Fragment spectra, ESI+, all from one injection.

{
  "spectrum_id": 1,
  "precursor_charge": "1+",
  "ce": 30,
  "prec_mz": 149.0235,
  "data": {"93.034": [2, "C6H5O+ loss of C2O2"],"111.044": 2,"121.029": [23, "C7H5O2+ loss of CO"],"121.040": 5,"149.024": [100, "precursor"]}
}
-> Ion formula C8H5O3+; adduct and structure open. tR 255 s.

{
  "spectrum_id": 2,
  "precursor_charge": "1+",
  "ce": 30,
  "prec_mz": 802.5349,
  "data": {"71.073": 5,"79.054": [5, "C6H7+"],"81.070": [11, "C6H9+"],"83.086": 2,"86.097": [44, "C5H12N+"],"91.054": 2,"93.070": [6, "C7H9+"],"95.086": [9, "C7H11+"],"105.070": 2,"107.085": 3,"109.101": [4, "C8H13+"],"119.086": 2,"121.101": 4,"123.117": 2,"133.101": 2,"135.117": 3,"146.982": [100, "C2H5NaO4P+"],"147.117": 2,"164.993": 2,"184.073": 4,"463.222": 3,"465.240": 2,"597.488": [17, "C39H65O4+"],"619.470": 72,"743.463": [57, "C41H69NaO8P+ loss of C3H9N"],"802.536": [73, "precursor"]}
}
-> C44H78NNaO8P+; most likely C44H78NO8P as [M+Na]+. No structure assigned. tR 256 s.

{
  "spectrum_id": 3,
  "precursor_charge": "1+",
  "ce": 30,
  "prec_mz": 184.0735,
  "data": {"71.073": 1,"86.097": [33, "C5H12N+ loss of H3PO4"],"125.000": [20, "C2H6O4P+ loss of C3H9N"],"139.123": 1,"184.074": [100, "precursor"]}
}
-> Ion formula C5H15NO4P+; adduct and structure open. May be an in-source fragment. tR 255 s.

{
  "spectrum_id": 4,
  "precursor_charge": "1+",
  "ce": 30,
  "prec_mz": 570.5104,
  "data": {"71.086": 2,"72.044": 3,"74.060": 2,"79.054": [4, "C6H7+"],"81.034": 3,"81.070": [12, "C6H9+"],"83.086": [8, "C6H11+"],"90.055": 4,"91.054": [4, "C7H7+"],"93.070": [6, "C7H9+"],"94.065": 3,"95.086": [11, "C7H11+"],"97.101": [5, "C7H13+"],"105.070": 4,"107.086": [5, "C8H11+"],"109.101": [6, "C8H13+"],"119.086": [7, "C9H11+"],"121.101": [6, "C9H13+"],"123.117": 3,"133.101": [6, "C10H13+"],"135.117": 4,"147.117": 3,"245.227": [7, "C18H29+"],"250.253": [5, "C17H32N+"],"262.253": [52, "C18H32N+"],"263.237": [10, "C18H31O+"],"268.264": 3,"272.258": [9, "C16H34NO2+"],"280.264": [46, "C18H34NO+"],"298.274": [21, "C18H36NO2+"],"314.269": 3,"316.285": 4,"516.478": [5, "C34H62NO2+ loss of 3 H2O"],"534.489": [20, "C34H64NO3+ loss of 2 H2O"],"552.499": [100, "C34H66NO4+ loss of H2O"],"570.514": [15, "precursor"]}
}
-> Ion formula C34H68NO5+; adduct and structure open. tR 255 s.

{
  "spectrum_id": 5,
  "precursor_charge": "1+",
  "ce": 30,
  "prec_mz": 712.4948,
  "data": {"79.054": [11, "C6H7+"],"81.070": [28, "C6H9+"],"83.086": [8, "C6H11+"],"91.054": [6, "C7H7+"],"93.070": [16, "C7H9+"],"95.086": [25, "C7H11+"],"97.065": 2,"97.101": [6, "C7H13+"],"105.070": [4, "C8H9+"],"107.086": [12, "C8H11+"],"109.101": [13, "C8H13+"],"119.086": [5, "C9H11+"],"121.101": [16, "C9H13+"],"123.117": [6, "C9H15+"],"131.086": 3,"133.101": [5, "C10H13+"],"135.117": [10, "C10H15+"],"137.133": 3,"147.117": 3,"149.132": [5, "C11H17+"],"155.010": 2,"161.133": 3,"163.148": 3,"173.133": 2,"175.149": 2,"237.222": 3,"261.221": [4, "C18H29O+"],"263.238": 2,"280.263": 2,"304.264": 3,"311.258": 2,"317.248": 2,"335.257": 2,"337.273": 3,"571.472": [100, "C37H63O4+"],"597.488": 34}
}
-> Fragments are those of a phosphatidylethanolamine. Mass fits PE 34:4, C39H70NO8P, as [M+H]+. Only the total of carbons and double bonds is known. tR 254 s.

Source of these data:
Source: Arabidopsis thaliana
MS platform: Thermo Q Exactive HF hybrid Orbitrap
Method: lipidomics, CSH C18, positive mode
Material: plant tissue
Study: Arabidopsis Nit1 knockout metabolomics
Accession: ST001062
